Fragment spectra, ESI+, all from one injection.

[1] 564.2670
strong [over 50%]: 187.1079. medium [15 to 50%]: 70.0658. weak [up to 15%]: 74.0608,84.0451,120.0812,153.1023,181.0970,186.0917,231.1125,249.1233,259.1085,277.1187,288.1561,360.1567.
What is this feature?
C26H38N5O9+; most likely C26H37N5O9 as [M+H]+. No structure assigned. Likely class: Polypeptides. (p = 1.00). RT = 130 s.
Structure candidates for C26H37N5O9 [M+H]+, most likely first: CC(NC(=O)C1CCCN1C(=O)C(NC(=O)C(Cc1ccccc1)NC(=O)C(N)CCC(=O)O)C(C)O)C(=O)O (in silico), p=0.20; none of these, p=0.80
Fragment ions: m/z 70.0658 C4H8N+; m/z 74.0608 C3H8NO+; m/z 120.0812 C8H10N+; m/z 153.1023 C8H13N2O+; m/z 187.1079 C8H15N2O3+; m/z 231.1125 C13H15N2O2+; m/z 249.1233 C13H17N2O3+; m/z 259.1085 C14H15N2O3+; m/z 277.1187 C14H17N2O4+; m/z 288.1561 C12H22N3O5+

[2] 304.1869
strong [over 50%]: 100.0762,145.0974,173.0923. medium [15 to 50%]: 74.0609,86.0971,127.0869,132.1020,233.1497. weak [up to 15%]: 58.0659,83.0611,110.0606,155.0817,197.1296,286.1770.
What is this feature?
C13H26N3O5+; most likely C13H25N3O5 as [M+H]+. No structure assigned. Likely class: Polypeptides. (p = 0.99). RT = 52 s.
Structure candidates for C13H25N3O5 [M+H]+, most likely first: Ala-Thr-Leu, CC(C)CC(NC(=O)C(NC(=O)C(C)N)C(C)O)C(=O)O, p=0.11; Thr-Ala-Leu, CC(C)CC(NC(=O)C(C)NC(=O)C(N)C(C)O)C(=O)O, p=0.06; Ala-Thr-Ile, CCC(C)C(NC(=O)C(NC(=O)C(C)N)C(C)O)C(=O)O, p=0.04; none of these, p=0.79
Fragment ions: m/z 58.0659 C3H8N+; m/z 74.0609 C3H8NO+; m/z 83.0611 C4H7N2+; m/z 86.0971 C5H12N+; m/z 100.0762 C5H10NO+; m/z 110.0606 C6H8NO+; m/z 127.0869 C6H11N2O+; m/z 132.1020 C6H14NO2+; m/z 145.0974 C6H13N2O2+; m/z 155.0817 C7H11N2O2+; m/z 173.0923 C7H13N2O3+; m/z 197.1296 C10H17N2O2+; m/z 233.1497 C10H21N2O4+; m/z 286.1770 C13H24N3O4+

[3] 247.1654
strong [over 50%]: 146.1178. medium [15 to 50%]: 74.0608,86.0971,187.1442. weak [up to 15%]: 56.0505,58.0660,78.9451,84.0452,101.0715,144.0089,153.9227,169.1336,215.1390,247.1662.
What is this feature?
C11H23N2O4+; most likely C11H22N2O4 as [M+H]+. No structure assigned. Likely class: Carboxylic acids and derivatives. (p = 1.00). RT = 126 s.
Structure candidates for C11H22N2O4 [M+H]+, most likely first: COC(=O)C(CC(C)C)NC(=O)C(N)C(C)O (in silico), p=0.10; CCC(C)C(NC(=O)C(N)C(C)O)C(=O)OC (in silico), p=0.03; none of these, p=0.87
Fragment ions: m/z 56.0505 C3H6N+; m/z 74.0608 C3H8NO+; m/z 84.0452 C4H6NO+; m/z 86.0971 C5H12N+; m/z 146.1178 C7H16NO2+; m/z 187.1442 C9H19N2O2+; m/z 247.1662 C11H23N2O4+ (precursor)

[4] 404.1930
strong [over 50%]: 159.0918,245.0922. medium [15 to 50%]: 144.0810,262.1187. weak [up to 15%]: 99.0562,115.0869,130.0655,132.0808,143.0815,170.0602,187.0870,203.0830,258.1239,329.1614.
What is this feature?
C19H26N5O5+; most likely C19H25N5O5 as [M+H]+. No structure assigned. Likely class: Polypeptides. (p = 0.99). RT = 108 s.
Structure candidates for C19H25N5O5 [M+H]+, most likely first: CC(N)C(=O)NC(C)C(=O)NC(Cc1c[nH]c2ccccc12)C(=O)NCC(=O)O (in silico), p=0.22; none of these, p=0.78
Fragment ions: m/z 115.0869 C5H11N2O+; m/z 130.0655 C9H8N+; m/z 132.0808 C9H10N+; m/z 143.0815 C6H11N2O2+; m/z 144.0810 C10H10N+; m/z 159.0918 C10H11N2+; m/z 170.0602 C11H8NO+; m/z 187.0870 C11H11N2O+; m/z 245.0922 C13H13N2O3+; m/z 262.1187 C13H16N3O3+

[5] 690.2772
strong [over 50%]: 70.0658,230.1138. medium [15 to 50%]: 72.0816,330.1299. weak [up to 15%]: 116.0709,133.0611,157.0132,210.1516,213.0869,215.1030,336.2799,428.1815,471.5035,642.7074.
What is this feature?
C27H44N7O12S+; most likely C27H43N7O12S as [M+H]+. No structure assigned. (p = 0.97). RT = 87 s.
Fragment ions: m/z 70.0658 C4H8N+; m/z 72.0816 C4H10N+; m/z 133.0611 C4H9N2O3+; m/z 213.0869 C9H13N2O4+; m/z 215.1030 C9H15N2O4+; m/z 230.1138 C9H16N3O4+; m/z 330.1299 C13H20N3O7+

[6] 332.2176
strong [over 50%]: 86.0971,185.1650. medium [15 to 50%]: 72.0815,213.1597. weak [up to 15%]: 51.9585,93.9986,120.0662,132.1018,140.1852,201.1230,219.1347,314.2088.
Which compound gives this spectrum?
C15H30N3O5+; most likely C15H29N3O5 as [M+H]+. No structure assigned. (p = 0.98). RT = 42 s.
Structure candidates for C15H29N3O5 [M+H]+, most likely first: Leu-Val-Thr, CC(C)CC(N)C(=O)NC(C(=O)NC(C(=O)O)C(C)O)C(C)C, p=0.09; Ile-Val-Thr, CCC(C)C(N)C(=O)NC(C(=O)NC(C(=O)O)C(C)O)C(C)C, p=0.03; none of these, p=0.88
Fragment ions: m/z 72.0815 C4H10N+; m/z 86.0971 C5H12N+; m/z 120.0662 C4H10NO3+; m/z 185.1650 C10H21N2O+; m/z 201.1230 C9H17N2O3+; m/z 213.1597 C11H21N2O2+; m/z 219.1347 C9H19N2O4+; m/z 314.2088 C15H28N3O4+

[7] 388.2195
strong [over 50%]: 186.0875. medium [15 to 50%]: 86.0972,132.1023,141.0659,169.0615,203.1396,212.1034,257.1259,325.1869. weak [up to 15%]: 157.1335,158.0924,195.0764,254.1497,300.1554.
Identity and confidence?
C16H30N5O6+; most likely C16H29N5O6 as [M+H]+. No structure assigned. (p = 0.98). RT = 48 s.
Fragment ions: m/z 86.0972 C5H12N+; m/z 132.1023 C6H14NO2+; m/z 141.0659 C6H9N2O2+; m/z 157.1335 C8H17N2O+; m/z 158.0924 C6H12N3O2+; m/z 169.0615 C7H9N2O3+; m/z 186.0875 C7H12N3O3+; m/z 203.1396 C9H19N2O3+; m/z 212.1034 C9H14N3O3+; m/z 254.1497 C12H20N3O3+; m/z 257.1259 C10H17N4O4+; m/z 300.1554 C13H22N3O5+; m/z 325.1869 C15H25N4O4+

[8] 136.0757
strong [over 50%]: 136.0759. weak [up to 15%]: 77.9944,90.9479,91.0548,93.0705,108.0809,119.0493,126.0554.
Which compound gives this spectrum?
Composition C8H10NO+; not identified further. (p = 1.00). RT = 189 s.
Fragment ions: m/z 91.0548 C7H7+; m/z 93.0705 C7H9+; m/z 108.0809 C7H10N+; m/z 119.0493 C8H7O+; m/z 136.0759 C8H10NO+ (precursor)

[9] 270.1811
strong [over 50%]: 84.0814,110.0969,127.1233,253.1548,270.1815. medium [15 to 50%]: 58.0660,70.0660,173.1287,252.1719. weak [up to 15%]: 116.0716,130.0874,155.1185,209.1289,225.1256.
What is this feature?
C13H24N3O3+; most likely C13H23N3O3 as [M+H]+. No structure assigned. Likely class: Carboxylic acids and derivatives. (p = 0.99). RT = 102 s.
Fragment ions: m/z 58.0660 C3H8N+; m/z 70.0660 C4H8N+; m/z 84.0814 C5H10N+; m/z 110.0969 C7H12N+; m/z 116.0716 C5H10NO2+; m/z 127.1233 C7H15N2+; m/z 130.0874 C6H12NO2+; m/z 155.1185 C8H15N2O+; m/z 173.1287 C8H17N2O2+; m/z 209.1289 C11H17N2O2+; m/z 252.1719 C13H22N3O2+; m/z 253.1548 C13H21N2O3+; m/z 270.1815 C13H24N3O3+ (precursor)

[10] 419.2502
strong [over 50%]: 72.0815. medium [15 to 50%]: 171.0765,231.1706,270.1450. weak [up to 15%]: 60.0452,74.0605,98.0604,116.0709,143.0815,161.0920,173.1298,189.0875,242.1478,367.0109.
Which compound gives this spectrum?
C18H35N4O7+; most likely C18H34N4O7 as [M+H]+. No structure assigned. Likely class: Carboxylic acids and derivatives. (p = 0.97). RT = 129 s.
Structure candidates for C18H34N4O7 [M+H]+, most likely first: CC(C)CC(NC(=O)C(NC(=O)C(NC(=O)C(N)CO)C(C)O)C(C)C)C(=O)O, p=0.22; CCC(C)C(NC(=O)C(NC(=O)C(NC(=O)C(N)CO)C(C)O)C(C)C)C(=O)O (in silico), p=0.03; none of these, p=0.75
Fragment ions: m/z 60.0452 C2H6NO+; m/z 72.0815 C4H10N+; m/z 116.0709 C5H10NO2+; m/z 143.0815 C6H11N2O2+; m/z 161.0920 C6H13N2O3+; m/z 171.0765 C7H11N2O3+; m/z 189.0875 C7H13N2O4+; m/z 231.1706 C11H23N2O3+; m/z 270.1450 C12H20N3O4+

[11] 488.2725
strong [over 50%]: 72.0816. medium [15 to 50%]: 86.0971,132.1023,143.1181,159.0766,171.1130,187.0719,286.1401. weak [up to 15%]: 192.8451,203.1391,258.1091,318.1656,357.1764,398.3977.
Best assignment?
C21H38N5O8+; most likely C21H37N5O8 as [M+H]+. No structure assigned. Likely class: Carboxylic acids and derivatives. (p = 0.97). RT = 135 s.
Structure candidates for C21H37N5O8 [M+H]+, most likely first: CC(C)CC(NC(=O)C(C)NC(=O)C(CC(=O)O)NC(=O)C(C)NC(=O)C(N)C(C)C)C(=O)O (in silico), p=0.10; none of these, p=0.90
Fragment ions: m/z 72.0816 C4H10N+; m/z 86.0971 C5H12N+; m/z 132.1023 C6H14NO2+; m/z 143.1181 C7H15N2O+; m/z 159.0766 C6H11N2O3+; m/z 171.1130 C8H15N2O2+; m/z 187.0719 C7H11N2O4+; m/z 203.1391 C9H19N2O3+; m/z 258.1091 C10H16N3O5+; m/z 286.1401 C12H20N3O5+

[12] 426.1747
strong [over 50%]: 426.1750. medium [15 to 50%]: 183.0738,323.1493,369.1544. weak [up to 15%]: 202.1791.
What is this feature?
C19H25N5NaO5+; most likely C19H25N5O5 as [M+Na]+. No structure assigned. Likely class: Polypeptides. This ion alone may not settle the call. (p = 0.92). RT = 111 s.
Fragment ions: m/z 323.1493 C16H20N4NaO2+; m/z 369.1544 C17H22N4NaO4+; m/z 426.1750 C19H25N5NaO5+ (precursor)

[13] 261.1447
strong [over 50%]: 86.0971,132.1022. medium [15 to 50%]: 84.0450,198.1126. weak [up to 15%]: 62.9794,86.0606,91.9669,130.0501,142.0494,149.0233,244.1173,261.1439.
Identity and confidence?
[M+H]+ of gamma-Glutamylleucine (C11H20N2O5); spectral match. CC(C)CC(NC(=O)CCC(N)C(=O)O)C(=O)O Regioisomers cannot be ruled out by MS2. Compound class: Organic acids and derivatives > Carboxylic acids and derivatives. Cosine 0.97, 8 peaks. RT = 56 s.
Fragment ions: m/z 84.0450 C4H6NO+; m/z 86.0606 C4H8NO+; m/z 86.0971 C5H12N+; m/z 130.0501 C5H8NO3+; m/z 132.1022 C6H14NO2+; m/z 142.0494 C6H8NO3+; m/z 198.1126 C10H16NO3+; m/z 261.1439 C11H21N2O5+ (precursor)

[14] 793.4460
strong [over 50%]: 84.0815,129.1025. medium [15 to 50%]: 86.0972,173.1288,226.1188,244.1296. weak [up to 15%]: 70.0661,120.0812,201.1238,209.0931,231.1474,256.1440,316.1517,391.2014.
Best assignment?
Composition C37H61N8O11+; not identified further. (p = 0.97). RT = 181 s.
Fragment ions: m/z 70.0661 C4H8N+; m/z 84.0815 C5H10N+; m/z 86.0972 C5H12N+; m/z 120.0812 C8H10N+; m/z 129.1025 C6H13N2O+; m/z 173.1288 C8H17N2O2+; m/z 201.1238 C9H17N2O3+; m/z 209.0931 C10H13N2O3+; m/z 226.1188 C10H16N3O3+; m/z 244.1296 C10H18N3O4+

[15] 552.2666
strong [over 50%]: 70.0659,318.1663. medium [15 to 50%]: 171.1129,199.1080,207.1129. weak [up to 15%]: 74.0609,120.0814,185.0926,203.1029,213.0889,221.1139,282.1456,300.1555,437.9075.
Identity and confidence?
C25H38N5O9+; most likely C25H37N5O9 as [M+H]+. No structure assigned. Likely class: Polypeptides. (p = 0.98). RT = 135 s.
Structure candidates for C25H37N5O9 [M+H]+, most likely first: CC(O)C(NC(=O)C(NC(=O)C1CCCN1C(=O)C(Cc1ccccc1)NC(=O)C(N)CO)C(C)O)C(=O)O (in silico), p=0.20; none of these, p=0.80
Fragment ions: m/z 70.0659 C4H8N+; m/z 74.0609 C3H8NO+; m/z 120.0814 C8H10N+; m/z 171.1129 C8H15N2O2+; m/z 185.0926 C8H13N2O3+; m/z 199.1080 C9H15N2O3+; m/z 203.1029 C8H15N2O4+; m/z 207.1129 C11H15N2O2+; m/z 221.1139 C8H17N2O5+; m/z 282.1456 C13H20N3O4+; m/z 300.1555 C13H22N3O5+; m/z 318.1663 C13H24N3O6+

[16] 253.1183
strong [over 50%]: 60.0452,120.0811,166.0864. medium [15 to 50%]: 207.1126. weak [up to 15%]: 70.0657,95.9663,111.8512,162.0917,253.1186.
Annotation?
[M+H]+ of C12H16N2O4: Ser-phe, NC(CO)C(=O)NC(Cc1ccccc1)C(=O)O, or an isomer much like it. Likely class: Carboxylic acids and derivatives. (p = 0.94). RT = 41 s.
Structure candidates for C12H16N2O4 [M+H]+, most likely first: Ser-phe, NC(CO)C(=O)NC(Cc1ccccc1)C(=O)O, p=0.94; none of these, p=0.06
Fragment ions: m/z 60.0452 C2H6NO+; m/z 120.0811 C8H10N+; m/z 162.0917 C10H12NO+; m/z 166.0864 C9H12NO2+; m/z 207.1126 C11H15N2O2+; m/z 253.1186 C12H17N2O4+ (precursor)

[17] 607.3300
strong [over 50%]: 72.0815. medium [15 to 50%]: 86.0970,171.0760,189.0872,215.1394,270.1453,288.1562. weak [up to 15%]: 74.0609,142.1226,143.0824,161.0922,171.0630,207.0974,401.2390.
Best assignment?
C25H47N6O11+; most likely C25H46N6O11 as [M+H]+. No structure assigned. (p = 0.91). RT = 100 s.
Fragment ions: m/z 72.0815 C4H10N+; m/z 74.0609 C3H8NO+; m/z 86.0970 C5H12N+; m/z 142.1226 C8H16NO+; m/z 143.0824 C6H11N2O2+; m/z 161.0922 C6H13N2O3+; m/z 171.0760 C7H11N2O3+; m/z 189.0872 C7H13N2O4+; m/z 207.0974 C7H15N2O5+; m/z 215.1394 C10H19N2O3+; m/z 270.1453 C12H20N3O4+; m/z 288.1562 C12H22N3O5+; m/z 401.2390 C17H37O10+

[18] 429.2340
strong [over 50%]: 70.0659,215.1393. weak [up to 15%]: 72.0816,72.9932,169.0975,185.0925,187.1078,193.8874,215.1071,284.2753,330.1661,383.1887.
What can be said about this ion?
C19H33N4O7+; most likely C19H32N4O7 as [M+H]+. No structure assigned. Likely class: Polypeptides. (p = 1.00). RT = 71 s.
Structure candidates for C19H32N4O7 [M+H]+, most likely first: CC(C)C(N)C(=O)NC(CC(=O)O)C(=O)N1CCCC1C(=O)NC(C(=O)O)C(C)C (in silico), p=0.22; none of these, p=0.78
Fragment ions: m/z 70.0659 C4H8N+; m/z 72.0816 C4H10N+; m/z 169.0975 C8H13N2O2+; m/z 215.1393 C10H19N2O3+

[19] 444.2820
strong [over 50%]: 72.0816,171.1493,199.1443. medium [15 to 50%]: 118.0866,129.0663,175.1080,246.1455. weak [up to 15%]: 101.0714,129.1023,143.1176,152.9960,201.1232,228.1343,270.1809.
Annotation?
C20H38N5O6+; most likely C20H37N5O6 as [M+H]+. No structure assigned. Likely class: Polypeptides. (p = 0.99). RT = 123 s.
Structure candidates for C20H37N5O6 [M+H]+, most likely first: CC(NC(=O)C(NC(=O)C(N)C(C)C)C(C)C)C(=O)NCC(=O)NC(C(=O)O)C(C)C (in silico), p=0.21; none of these, p=0.79
Fragment ions: m/z 72.0816 C4H10N+; m/z 101.0714 C4H9N2O+; m/z 118.0866 C5H12NO2+; m/z 129.0663 C5H9N2O2+; m/z 129.1023 C6H13N2O+; m/z 143.1176 C7H15N2O+; m/z 171.1493 C9H19N2O+; m/z 175.1080 C7H15N2O3+; m/z 199.1443 C10H19N2O2+; m/z 201.1232 C9H17N2O3+; m/z 228.1343 C10H18N3O3+; m/z 246.1455 C10H20N3O4+; m/z 270.1809 C13H24N3O3+

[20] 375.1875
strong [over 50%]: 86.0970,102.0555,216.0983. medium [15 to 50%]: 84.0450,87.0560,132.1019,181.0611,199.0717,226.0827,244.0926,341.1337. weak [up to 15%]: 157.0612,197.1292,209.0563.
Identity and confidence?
C15H27N4O7+; most likely C15H26N4O7 as [M+H]+. No structure assigned. (p = 0.97). RT = 41 s.
Structure candidates for C15H26N4O7 [M+H]+, most likely first: Asn-Glu-Ile, CCC(C)C(NC(=O)C(CCC(=O)O)NC(=O)C(N)CC(N)=O)C(=O)O, p=0.07; Asn-Glu-Leu, CC(C)CC(NC(=O)C(CCC(=O)O)NC(=O)C(N)CC(N)=O)C(=O)O, p=0.06; none of these, p=0.87
Fragment ions: m/z 84.0450 C4H6NO+; m/z 86.0970 C5H12N+; m/z 87.0560 C3H7N2O+; m/z 102.0555 C4H8NO2+; m/z 132.1019 C6H14NO2+; m/z 157.0612 C6H9N2O3+; m/z 181.0611 C8H9N2O3+; m/z 197.1292 C10H17N2O2+; m/z 199.0717 C8H11N2O4+; m/z 216.0983 C8H14N3O4+; m/z 226.0827 C9H12N3O4+; m/z 244.0926 C9H14N3O5+

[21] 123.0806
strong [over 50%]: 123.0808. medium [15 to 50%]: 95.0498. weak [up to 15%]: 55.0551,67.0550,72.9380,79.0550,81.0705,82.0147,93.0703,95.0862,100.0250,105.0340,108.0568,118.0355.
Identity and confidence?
C8H11O+; most likely C8H10O as [M+H]+. No structure assigned. (p = 0.95). RT = 98 s.
Structure candidates for C8H10O [M+H]+, most likely first: 4-Ethylphenol, CCc1ccc(O)cc1, p=0.07; 1-Phenylethanol, CC(O)c1ccccc1, p=0.07; 2-Ethylphenol, CCc1ccccc1O, p=0.04; 2-Methylbenzyl alcohol, Cc1ccccc1CO, p=0.03; none of these, p=0.79
Fragment ions: m/z 55.0551 C4H7+; m/z 67.0550 C5H7+; m/z 79.0550 C6H7+; m/z 81.0705 C6H9+; m/z 93.0703 C7H9+; m/z 95.0498 C6H7O+; m/z 95.0862 C7H11+; m/z 123.0808 C8H11O+ (precursor)

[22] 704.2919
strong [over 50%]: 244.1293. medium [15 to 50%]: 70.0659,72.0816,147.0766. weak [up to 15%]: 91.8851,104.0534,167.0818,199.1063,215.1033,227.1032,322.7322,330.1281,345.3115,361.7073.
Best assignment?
Composition C28H46N7O12S+; not identified further. Likely class: Carboxylic acids and derivatives. (p = 0.97). RT = 144 s.
Fragment ions: m/z 70.0659 C4H8N+; m/z 72.0816 C4H10N+; m/z 147.0766 C5H11N2O3+; m/z 215.1033 C9H15N2O4+; m/z 227.1032 C10H15N2O4+; m/z 244.1293 C10H18N3O4+

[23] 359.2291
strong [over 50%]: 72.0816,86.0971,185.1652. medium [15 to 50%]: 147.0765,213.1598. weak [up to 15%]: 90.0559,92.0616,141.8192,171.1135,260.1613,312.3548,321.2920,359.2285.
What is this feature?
C16H31N4O5+; most likely C16H30N4O5 as [M+H]+. No structure assigned. Likely class: Polypeptides. (p = 1.00). RT = 76 s.
Fragment ions: m/z 72.0816 C4H10N+; m/z 86.0971 C5H12N+; m/z 90.0559 C3H8NO2+; m/z 147.0765 C5H11N2O3+; m/z 171.1135 C8H15N2O2+; m/z 185.1652 C10H21N2O+; m/z 213.1598 C11H21N2O2+; m/z 260.1613 C11H22N3O4+; m/z 359.2285 C16H31N4O5+ (precursor)

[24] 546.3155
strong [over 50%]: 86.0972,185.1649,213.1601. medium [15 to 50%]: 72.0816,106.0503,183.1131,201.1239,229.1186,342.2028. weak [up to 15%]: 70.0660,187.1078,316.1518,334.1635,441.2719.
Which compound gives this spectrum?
C24H44N5O9+; most likely C24H43N5O9 as [M+H]+. No structure assigned. (p = 0.98). RT = 130 s.
Fragment ions: m/z 70.0660 C4H8N+; m/z 72.0816 C4H10N+; m/z 86.0972 C5H12N+; m/z 106.0503 C3H8NO3+; m/z 183.1131 C9H15N2O2+; m/z 185.1649 C10H21N2O+; m/z 187.1078 C8H15N2O3+; m/z 201.1239 C9H17N2O3+; m/z 213.1601 C11H21N2O2+; m/z 229.1186 C10H17N2O4+; m/z 316.1518 C13H22N3O6+; m/z 342.2028 C16H28N3O5+; m/z 441.2719 C21H37N4O6+

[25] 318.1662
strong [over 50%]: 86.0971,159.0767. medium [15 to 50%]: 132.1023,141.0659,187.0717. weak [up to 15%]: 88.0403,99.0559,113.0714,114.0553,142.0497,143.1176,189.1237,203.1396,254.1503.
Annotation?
C13H24N3O6+; most likely C13H23N3O6 as [M+H]+. No structure assigned. Likely class: Polypeptides. (p = 1.00). RT = 46 s.
Structure candidates for C13H23N3O6 [M+H]+, most likely first: Asp-Ala-Leu, CC(C)CC(NC(=O)C(C)NC(=O)C(N)CC(=O)O)C(=O)O, p=0.18; Asp-Ala-Ile, CCC(C)C(NC(=O)C(C)NC(=O)C(N)CC(=O)O)C(=O)O, p=0.11; none of these, p=0.71
Fragment ions: m/z 86.0971 C5H12N+; m/z 88.0403 C3H6NO2+; m/z 99.0559 C4H7N2O+; m/z 132.1023 C6H14NO2+; m/z 141.0659 C6H9N2O2+; m/z 159.0767 C6H11N2O3+; m/z 187.0717 C7H11N2O4+; m/z 203.1396 C9H19N2O3+; m/z 254.1503 C12H20N3O3+

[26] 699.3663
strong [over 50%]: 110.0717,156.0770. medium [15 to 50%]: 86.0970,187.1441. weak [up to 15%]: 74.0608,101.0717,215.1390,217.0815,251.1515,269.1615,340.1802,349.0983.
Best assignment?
Composition C30H51N8O11+; not identified further. (p = 0.99). RT = 112 s.
Fragment ions: m/z 74.0608 C3H8NO+; m/z 86.0970 C5H12N+; m/z 101.0717 C4H9N2O+; m/z 110.0717 C5H8N3+; m/z 156.0770 C6H10N3O2+; m/z 187.1441 C9H19N2O2+; m/z 215.1390 C10H19N2O3+; m/z 251.1515 C12H19N4O2+; m/z 269.1615 C12H21N4O3+; m/z 349.0983 C23H13N2O2+

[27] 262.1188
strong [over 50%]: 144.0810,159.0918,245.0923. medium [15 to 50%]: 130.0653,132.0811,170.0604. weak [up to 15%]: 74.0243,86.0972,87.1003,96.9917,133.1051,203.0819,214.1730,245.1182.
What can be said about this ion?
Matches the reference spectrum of Trp-gly. Formula C13H15N3O3, ion [M+H]+, structure NC(Cc1c[nH]c2ccccc12)C(=O)NCC(=O)O. A positional isomer or stereoisomer could give the same spectrum. Class: Organic acids and derivatives > Carboxylic acids and derivatives. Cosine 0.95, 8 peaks. RT = 54 s.
Fragment ions: m/z 74.0243 C2H4NO2+; m/z 130.0653 C9H8N+ indolylmethyl (quinolinium); m/z 132.0811 C9H10N+ (piece *Cc1c[nH]c2ccccc12); m/z 144.0810 C10H10N+; m/z 159.0918 C10H11N2+ tryptophan immonium; m/z 170.0604 C11H8NO+; m/z 203.0819 C11H11N2O2+; m/z 245.0923 C13H13N2O3+

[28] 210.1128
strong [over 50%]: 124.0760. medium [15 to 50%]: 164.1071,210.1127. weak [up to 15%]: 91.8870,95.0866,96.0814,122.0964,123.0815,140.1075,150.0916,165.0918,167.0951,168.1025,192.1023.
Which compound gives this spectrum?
C11H16NO3+; most likely C11H15NO3 as [M+H]+. No structure assigned. (p = 0.79). RT = 184 s.
Fragment ions: m/z 95.0866 C7H11+; m/z 96.0814 C6H10N+; m/z 123.0815 C8H11O+; m/z 124.0760 C7H10NO+; m/z 164.1071 C10H14NO+; m/z 165.0918 C10H13O2+; m/z 168.1025 C9H14NO2+; m/z 192.1023 C11H14NO2+; m/z 210.1127 C11H16NO3+ (precursor)

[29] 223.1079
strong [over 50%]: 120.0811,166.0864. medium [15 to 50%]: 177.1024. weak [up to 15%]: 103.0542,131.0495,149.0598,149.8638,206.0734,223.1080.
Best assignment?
Neutral formula C11H14N2O3 ([M+H]+); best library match Glycyl-L-phenylalanine, SMILES OC(=O)C(Cc1ccccc1)NC(=O)CN. Regioisomers cannot be ruled out by MS2. Belongs to Organic acids and derivatives / Carboxylic acids and derivatives. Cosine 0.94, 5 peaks. RT = 44 s.
Fragment ions: m/z 103.0542 C8H7+; m/z 120.0811 C8H10N+ phenylalanine immonium; m/z 131.0495 C9H7O+; m/z 149.0598 C9H9O2+ (piece *C(Cc1ccccc1)C(=O)O); m/z 166.0864 C9H12NO2+ (piece *NC(Cc1ccccc1)C(=O)O); m/z 177.1024 C10H13N2O+; m/z 223.1080 C11H15N2O3+ (precursor)

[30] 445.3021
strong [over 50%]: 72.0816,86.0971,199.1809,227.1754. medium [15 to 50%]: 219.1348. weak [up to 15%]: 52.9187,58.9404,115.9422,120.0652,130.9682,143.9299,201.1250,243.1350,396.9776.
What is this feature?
C21H41N4O6+; most likely C21H40N4O6 as [M+H]+. No structure assigned. (p = 0.96). RT = 158 s.
Fragment ions: m/z 72.0816 C4H10N+; m/z 86.0971 C5H12N+; m/z 120.0652 C4H10NO3+; m/z 199.1809 C11H23N2O+; m/z 219.1348 C9H19N2O4+; m/z 227.1754 C12H23N2O2+; m/z 243.1350 C11H19N2O4+

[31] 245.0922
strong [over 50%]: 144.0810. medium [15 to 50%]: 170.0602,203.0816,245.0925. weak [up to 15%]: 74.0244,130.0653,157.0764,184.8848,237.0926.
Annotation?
Composition C13H13N2O3+; not identified further. (p = 0.98). RT = 54 s.
Fragment ions: m/z 74.0244 C2H4NO2+; m/z 130.0653 C9H8N+; m/z 144.0810 C10H10N+; m/z 157.0764 C10H9N2+; m/z 170.0602 C11H8NO+; m/z 203.0816 C11H11N2O2+; m/z 245.0925 C13H13N2O3+ (precursor)

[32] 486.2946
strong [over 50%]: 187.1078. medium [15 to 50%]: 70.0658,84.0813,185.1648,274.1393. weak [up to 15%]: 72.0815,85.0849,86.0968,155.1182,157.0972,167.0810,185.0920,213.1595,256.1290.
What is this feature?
C22H40N5O7+; most likely C22H39N5O7 as [M+H]+. No structure assigned. Likely class: Polypeptides. (p = 0.98). RT = 109 s.
Structure candidates for C22H39N5O7 [M+H]+, most likely first: CC(C)CC(NC(=O)C(N)C(C)C)C(=O)NC(CO)C(=O)N1CCCC1C(=O)NC(C)C(=O)O, p=0.11; CCC(C)C(NC(=O)C(N)C(C)C)C(=O)NC(CO)C(=O)N1CCCC1C(=O)NC(C)C(=O)O (in silico), p=0.03; none of these, p=0.86
Fragment ions: m/z 70.0658 C4H8N+; m/z 72.0815 C4H10N+; m/z 84.0813 C5H10N+; m/z 86.0968 C5H12N+; m/z 155.1182 C8H15N2O+; m/z 157.0972 C7H13N2O2+; m/z 167.0810 C8H11N2O2+; m/z 185.0920 C8H13N2O3+; m/z 185.1648 C10H21N2O+; m/z 187.1078 C8H15N2O3+; m/z 213.1595 C11H21N2O2+; m/z 256.1290 C11H18N3O4+

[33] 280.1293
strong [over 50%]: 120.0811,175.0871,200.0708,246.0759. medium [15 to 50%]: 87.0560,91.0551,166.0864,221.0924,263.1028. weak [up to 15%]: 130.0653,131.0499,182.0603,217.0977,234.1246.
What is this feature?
Putatively asparaginyl-phenylalanine (C13H17N3O4, [M+H]+): NC(=O)CC(N)C(=O)NC(Cc1ccccc1)C(=O)O. Compound class: Organic acids and derivatives / Carboxylic acids and derivatives. RT = 43 s.
Fragment ions: m/z 87.0560 C3H7N2O+; m/z 91.0551 C7H7+ benzyl/tropylium; m/z 120.0811 C8H10N+ phenylalanine immonium; m/z 130.0653 C9H8N+; m/z 131.0499 C9H7O+; m/z 166.0864 C9H12NO2+ (piece *NC(Cc1ccccc1)C(=O)O); m/z 175.0871 C10H11N2O+; m/z 182.0603 C12H8NO+; m/z 200.0708 C12H10NO2+; m/z 217.0977 C12H13N2O2+; m/z 221.0924 C11H13N2O3+ (piece *C(N)C(=O)NC(Cc1ccccc1)C(=O)O); m/z 234.1246 C12H16N3O2+; m/z 263.1028 C13H15N2O4+

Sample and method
Source: Homo sapiens
MS platform: Q Exactive
Preparation in this study: Fecal extracts analysed by C18 reversed-phase UHPLC, positive polarity LC-MS/MS on a Q Exactive.
Material: feces
Method: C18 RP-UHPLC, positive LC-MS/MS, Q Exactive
Time: day 03
Dataset: SEED - Hyperbaric Follow-Up Nov 2020
